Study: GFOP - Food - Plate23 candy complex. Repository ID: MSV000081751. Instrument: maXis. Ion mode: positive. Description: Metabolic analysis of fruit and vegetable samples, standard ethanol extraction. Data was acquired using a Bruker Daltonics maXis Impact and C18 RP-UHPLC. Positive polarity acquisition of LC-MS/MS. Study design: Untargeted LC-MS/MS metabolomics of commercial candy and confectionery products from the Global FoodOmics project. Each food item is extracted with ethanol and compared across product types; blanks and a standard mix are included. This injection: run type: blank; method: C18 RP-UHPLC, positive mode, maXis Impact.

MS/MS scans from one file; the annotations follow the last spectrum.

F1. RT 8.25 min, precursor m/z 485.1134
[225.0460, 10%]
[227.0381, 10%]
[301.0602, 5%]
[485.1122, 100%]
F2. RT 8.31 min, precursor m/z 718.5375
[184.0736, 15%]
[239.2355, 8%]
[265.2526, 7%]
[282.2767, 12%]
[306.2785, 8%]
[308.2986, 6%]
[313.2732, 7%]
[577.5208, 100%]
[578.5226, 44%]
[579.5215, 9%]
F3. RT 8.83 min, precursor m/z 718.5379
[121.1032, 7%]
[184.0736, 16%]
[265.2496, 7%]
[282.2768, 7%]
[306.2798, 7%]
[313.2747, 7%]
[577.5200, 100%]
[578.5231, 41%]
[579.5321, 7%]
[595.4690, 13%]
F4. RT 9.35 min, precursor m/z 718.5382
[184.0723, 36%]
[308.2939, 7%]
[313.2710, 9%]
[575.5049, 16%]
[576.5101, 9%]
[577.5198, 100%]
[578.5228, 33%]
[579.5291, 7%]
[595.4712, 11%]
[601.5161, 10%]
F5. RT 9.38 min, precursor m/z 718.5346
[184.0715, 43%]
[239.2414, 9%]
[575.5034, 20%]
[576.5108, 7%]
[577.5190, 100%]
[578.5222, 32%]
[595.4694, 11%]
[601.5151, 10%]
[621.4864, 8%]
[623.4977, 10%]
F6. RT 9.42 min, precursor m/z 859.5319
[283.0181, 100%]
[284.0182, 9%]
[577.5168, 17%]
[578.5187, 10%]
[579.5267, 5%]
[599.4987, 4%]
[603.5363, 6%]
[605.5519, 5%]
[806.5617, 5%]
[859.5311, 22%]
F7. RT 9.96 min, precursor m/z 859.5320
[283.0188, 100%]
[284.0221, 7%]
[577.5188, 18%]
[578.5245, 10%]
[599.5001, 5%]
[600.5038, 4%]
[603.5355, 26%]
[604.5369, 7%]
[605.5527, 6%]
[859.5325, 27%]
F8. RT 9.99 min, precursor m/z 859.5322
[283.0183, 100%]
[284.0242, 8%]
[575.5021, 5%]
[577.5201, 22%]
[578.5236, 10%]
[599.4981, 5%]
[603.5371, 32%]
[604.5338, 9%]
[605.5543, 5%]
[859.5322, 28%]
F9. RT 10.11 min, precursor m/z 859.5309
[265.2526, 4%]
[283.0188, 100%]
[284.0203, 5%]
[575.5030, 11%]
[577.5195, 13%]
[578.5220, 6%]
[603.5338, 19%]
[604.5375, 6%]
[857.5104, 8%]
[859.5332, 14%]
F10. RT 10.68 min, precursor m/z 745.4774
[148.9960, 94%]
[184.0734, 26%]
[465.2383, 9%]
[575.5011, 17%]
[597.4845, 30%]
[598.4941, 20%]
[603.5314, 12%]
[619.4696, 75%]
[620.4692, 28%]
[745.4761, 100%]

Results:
F1 (485.1134): Ion formula C23H21F3N2NaO3S+; adduct and structure open. This ion alone may not settle the call.
F2 (718.5375): Ion formula C39H77NO8P+; adduct and structure open. Class: Glycerophospholipids. (p = 1.00).
Peak assignments: 313.2732 C19H37O3+; 306.2785 C20H36NO+; 282.2767 C18H36NO+; 265.2526 C18H33O+; 239.2355 C16H31O+; 184.0736 C5H15NO4P+
F3 (718.5379): Ion formula C39H77NO8P+; adduct and structure open. Class: Glycerophospholipids.
Peak assignments: 595.4690 C32H68O7P+; 579.5321 C37H71O4+; 577.5200 C37H69O4+; 306.2798 C20H36NO+; 282.2768 C18H36NO+; 184.0736 C5H15NO4P+
F4 (718.5382): Ion formula C39H77NO8P+; adduct and structure open. Class: Glycerophospholipids.
Peak assignments: 577.5198 C37H69O4+; 576.5101 C33H71NO4P+; 575.5049 C37H67O4+; 313.2710 C19H37O3+; 308.2939 C20H38NO+; 184.0723 C5H15NO4P+
F5 (718.5346): Ion formula C39H77NO8P+; adduct and structure open. Class: Glycerophospholipids. (p = 0.99).
Peak assignments: 623.4977 C34H72O7P+ loss of C5H5NO; 595.4694 C32H68O7P+; 577.5190 C37H69O4+; 576.5108 C33H71NO4P+; 575.5034 C37H67O4+; 184.0715 C5H15NO4P+
F6 (859.5319): C43H81NaO13P+; most likely C43H81O13P as [M+Na]+. No structure assigned. Class: Glycerophospholipids.
Peak assignments: 859.5311 C43H81NaO13P+ precursor; 605.5519 C39H73O4+; 283.0181 C6H13NaO9P+
F7 (859.5320): C43H81NaO13P+; most likely C43H81O13P as [M+Na]+. No structure assigned. Class: Glycerophospholipids.
Peak assignments: 603.5355 C39H71O4+; 577.5188 C37H69O4+
F8 (859.5322): C43H81NaO13P+; most likely C43H81O13P as [M+Na]+. No structure assigned. Class: Glycerophospholipids.
Peak assignments: 859.5322 C43H81NaO13P+ precursor; 577.5201 C37H69O4+; 283.0183 C6H13NaO9P+
F9 (859.5309): C43H81NaO13P+; most likely C43H81O13P as [M+Na]+. No structure assigned. Class: Glycerophospholipids. (p = 0.96).
Peak assignments: 859.5332 C43H81NaO13P+ precursor; 577.5195 C37H69O4+; 575.5030 C37H67O4+
F10 (745.4774): C41H71NaO8P+; most likely C41H71O8P as [M+Na]+. No structure assigned. Class: Glycerophospholipids.
Structure candidates for C41H71O8P [M+Na]+, most likely first: CCC=CCC=CCC=CCCCCCCCC(=O)OC(COC(=O)CCCCCCCC=CCC=CCCCCC)COP(=O)(O)OCC 0.30; not listed 0.70
Peak assignments: 745.4761 C41H71NaO8P+ precursor; 603.5314 C39H71O4+; 184.0734 C9H12O4+•; 148.9960 C2H7NaO4P+
